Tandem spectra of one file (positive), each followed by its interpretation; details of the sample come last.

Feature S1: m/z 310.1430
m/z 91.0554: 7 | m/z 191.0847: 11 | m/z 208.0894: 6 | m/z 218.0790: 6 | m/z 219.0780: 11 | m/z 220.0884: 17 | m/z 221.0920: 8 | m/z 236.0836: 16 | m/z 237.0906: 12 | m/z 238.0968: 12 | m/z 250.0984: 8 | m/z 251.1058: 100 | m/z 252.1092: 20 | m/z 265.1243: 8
The ion is C19H20NO3+. tR 315 s.
Assigned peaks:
  m/z 251.1058 C17H15O2+ (loss of C2H5NO)
  m/z 238.0968 C16H14O2+•
  m/z 237.0906 C16H13O2+ (loss of C3H7NO)
  m/z 220.0884 C16H12O+•
  m/z 218.0790 C12H12NO3+ (loss of C7H8)
  m/z 191.0847 C15H11+

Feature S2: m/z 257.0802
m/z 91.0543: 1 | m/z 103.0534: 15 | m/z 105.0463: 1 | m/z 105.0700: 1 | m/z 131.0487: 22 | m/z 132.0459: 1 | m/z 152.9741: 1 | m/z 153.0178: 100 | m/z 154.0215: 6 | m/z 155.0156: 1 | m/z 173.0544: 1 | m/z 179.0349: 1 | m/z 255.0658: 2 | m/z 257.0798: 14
Pinocembrin, C15H12O4, [M+H]+, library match (level 2). SMILES c1(O)cc(O)cc2c1C(=O)CC(c1ccccc1)O2 Stereochemistry is not determined. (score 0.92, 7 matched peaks). tR 343 s.
Assigned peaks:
  m/z 257.0798 C15H13O4+ (precursor)
  m/z 153.0178 C7H5O4+
  m/z 131.0487 C9H7O+
  m/z 103.0534 C8H7+
  m/z 91.0543 C7H7+ benzyl/tropylium

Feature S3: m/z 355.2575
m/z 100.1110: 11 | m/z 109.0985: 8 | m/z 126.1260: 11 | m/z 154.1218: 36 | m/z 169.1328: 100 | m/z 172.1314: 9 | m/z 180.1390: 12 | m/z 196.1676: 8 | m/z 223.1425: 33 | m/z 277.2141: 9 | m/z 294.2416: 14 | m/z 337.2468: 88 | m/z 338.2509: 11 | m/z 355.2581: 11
Likely formula C19H34N2O4 ([M+H]+, ion C19H35N2O4+). tR 347 s.
Assigned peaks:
  m/z 355.2581 C19H35N2O4+ (precursor)
  m/z 337.2468 C19H33N2O3+ (loss of H2O)
  m/z 294.2416 C18H32NO2+ (loss of CH3NO2)
  m/z 277.2141 C18H29O2+ (loss of CH6N2O2)
  m/z 223.1425 C12H19N2O2+
  m/z 196.1676 C12H22NO+
  m/z 172.1314 C9H18NO2+
  m/z 169.1328 C9H17N2O+
  m/z 154.1218 C9H16NO+
  m/z 100.1110 C6H14N+

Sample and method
Source given for the study: food metagenome
Instrument: maXis
Material: food
Extract: ethanol-water
Method: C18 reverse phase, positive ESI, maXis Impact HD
Study: GFOP - Food - Plate1-26;28
Keywords: Food, Global FoodOmics, GFOP, Beverage
